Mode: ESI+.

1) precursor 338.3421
ms2 = [(69.0693, 0.09, "C5H9+"), (81.0697, 0.08, "C6H9+"), (83.0853, 0.17, "C6H11+"), (93.0699, 0.05, "C7H9+"), (95.0854, 0.11, "C7H11+"), (97.1010, 0.16, "C7H13+"), (100.0756, 0.08, "C5H10NO+"), (107.0858, 0.05, "C8H11+"), (109.1012, 0.06, "C8H13+"), (114.0914, 0.06, "C6H12NO+"), (135.1170, 0.05, "C10H15+"), (303.3055, 0.07, "C22H39+ (H2O + NH3 lost)"), (321.3153, 0.20, "C22H41O+ (NH3 lost)"), (338.3416, 1.00, "precursor")]
C22H43NO, [M+H]+: FA 22:1 amide or an isomer (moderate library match). Class: fatty acid amide. RT 1383 s.

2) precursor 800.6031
ms2 = [(104.1068, 1.00, "C5H14NO+"), (132.1021, 0.33, "C6H14NO2+"), (178.1075, 0.06, "C7H16NO4+"), (184.0740, 0.01), (276.2699, 0.07), (780.6364, 0.02), (800.6029, 0.85, "precursor")]
The ion is C48H82NO8+. Likely class: Glycerolipids. RT 1394 s.

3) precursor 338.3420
ms2 = [(69.0694, 0.07, "C5H9+"), (81.0697, 0.08, "C6H9+"), (83.0852, 0.15, "C6H11+"), (86.0596, 0.04), (95.0854, 0.10, "C7H11+"), (97.1008, 0.12, "C7H13+"), (100.0755, 0.07, "C5H10NO+"), (109.1012, 0.06, "C8H13+"), (114.0913, 0.07, "C6H12NO+"), (135.1168, 0.06, "C10H15+"), (149.1321, 0.03, "C11H17+"), (303.3050, 0.07, "C22H39+ (H2O + NH3 lost)"), (321.3156, 0.17, "C22H41O+ (NH3 lost)"), (338.3420, 1.00, "precursor")]
Level 3: C22H43NO | [M+H]+ | FA 22:1 amide or isomer. Compound class: fatty acid amide. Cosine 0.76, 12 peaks. RT 1395 s.

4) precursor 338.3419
ms2 = [(69.0695, 0.08, "C5H9+"), (81.0694, 0.08, "C6H9+"), (83.0854, 0.19, "C6H11+"), (86.0594, 0.04, "C4H8NO+"), (95.0853, 0.09, "C7H11+"), (97.1009, 0.16, "C7H13+"), (100.0759, 0.08, "C5H10NO+"), (109.1010, 0.07, "C8H13+"), (121.1013, 0.06, "C9H13+"), (135.1165, 0.06, "C10H15+"), (149.1324, 0.04, "C11H17+"), (303.3054, 0.07, "C22H39+ (H2O + NH3 lost)"), (321.3154, 0.21, "C22H41O+ (NH3 lost)"), (338.3417, 1.00, "precursor")]
Level 3: C22H43NO | [M+H]+ | FA 22:1 amide or isomer. Belongs to fatty acid amide. RT 1397 s.

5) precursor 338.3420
ms2 = [(69.0693, 0.08, "C5H9+"), (81.0694, 0.06, "C6H9+"), (83.0853, 0.16, "C6H11+"), (86.0596, 0.03, "C4H8NO+"), (95.0851, 0.09, "C7H11+"), (97.1008, 0.13, "C7H13+"), (100.0756, 0.07, "C5H10NO+"), (109.1010, 0.06, "C8H13+"), (114.0914, 0.06, "C6H12NO+"), (135.1167, 0.06, "C10H15+"), (149.1326, 0.03, "C11H17+"), (303.3052, 0.08, "C22H39+ (H2O + NH3 lost)"), (321.3158, 0.17, "C22H41O+ (NH3 lost)"), (338.3418, 1.00, "precursor")]
[M+H]+ of C22H43NO. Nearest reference: FA 22:1 amide; the fit is partial. The chain is known only by its carbons and double bonds. Class: fatty acid amide. RT 1398 s.

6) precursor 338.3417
ms2 = [(69.0690, 0.07, "C5H9+"), (81.0694, 0.09, "C6H9+"), (83.0850, 0.20, "C6H11+"), (86.0594, 0.04), (95.0853, 0.10, "C7H11+"), (97.1008, 0.15, "C7H13+"), (100.0756, 0.09, "C5H10NO+"), (109.1007, 0.06, "C8H13+"), (121.1014, 0.07, "C9H13+"), (125.0959, 0.04), (135.1168, 0.06, "C10H15+"), (303.3053, 0.06, "C22H39+ (H2O + NH3 lost)"), (321.3157, 0.18, "C22H41O+ (NH3 lost)"), (338.3417, 1.00, "precursor")]
C22H43NO, [M+H]+: FA 22:1 amide or an isomer (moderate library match). (fatty acid amide). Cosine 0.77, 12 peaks. RT 1410 s.

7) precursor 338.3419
ms2 = [(69.0693, 0.09, "C5H9+"), (81.0694, 0.10, "C6H9+"), (83.0852, 0.20, "C6H11+"), (86.0599, 0.05), (95.0855, 0.12, "C7H11+"), (97.1012, 0.17, "C7H13+"), (100.0757, 0.09, "C5H10NO+"), (121.1013, 0.07, "C9H13+"), (125.0962, 0.04), (135.1169, 0.06, "C10H15+"), (149.1321, 0.04, "C11H17+"), (303.3048, 0.07, "C22H39+ (H2O + NH3 lost)"), (321.3159, 0.19, "C22H41O+ (NH3 lost)"), (338.3422, 1.00, "precursor")]
Level 3: C22H43NO | [M+H]+ | FA 22:1 amide or isomer. Belongs to fatty acid amide. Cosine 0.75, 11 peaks. RT 1412 s.

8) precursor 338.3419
ms2 = [(69.0693, 0.09, "C5H9+"), (81.0696, 0.11, "C6H9+"), (83.0851, 0.20, "C6H11+"), (86.0598, 0.04), (95.0855, 0.11, "C7H11+"), (97.1010, 0.16, "C7H13+"), (100.0753, 0.09, "C5H10NO+"), (109.1012, 0.06, "C8H13+"), (121.1015, 0.08, "C9H13+"), (135.1173, 0.07, "C10H15+"), (149.1322, 0.04, "C11H17+"), (303.3051, 0.09, "C22H39+ (H2O + NH3 lost)"), (321.3161, 0.19, "C22H41O+ (NH3 lost)"), (338.3416, 1.00, "precursor")]
C22H43NO, [M+H]+: FA 22:1 amide or an isomer (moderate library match). Double-bond position and branching are not determined. Belongs to fatty acid amide. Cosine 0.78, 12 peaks. RT 1413 s.

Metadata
Species: Montastraea cavernosa
Instrument: impact II
Preparation in this study: Syringe samples from corals extracted with solvent; LC-MS/MS on a Bruker impact II QTOF.
Sample: material: coral syringe sample
Data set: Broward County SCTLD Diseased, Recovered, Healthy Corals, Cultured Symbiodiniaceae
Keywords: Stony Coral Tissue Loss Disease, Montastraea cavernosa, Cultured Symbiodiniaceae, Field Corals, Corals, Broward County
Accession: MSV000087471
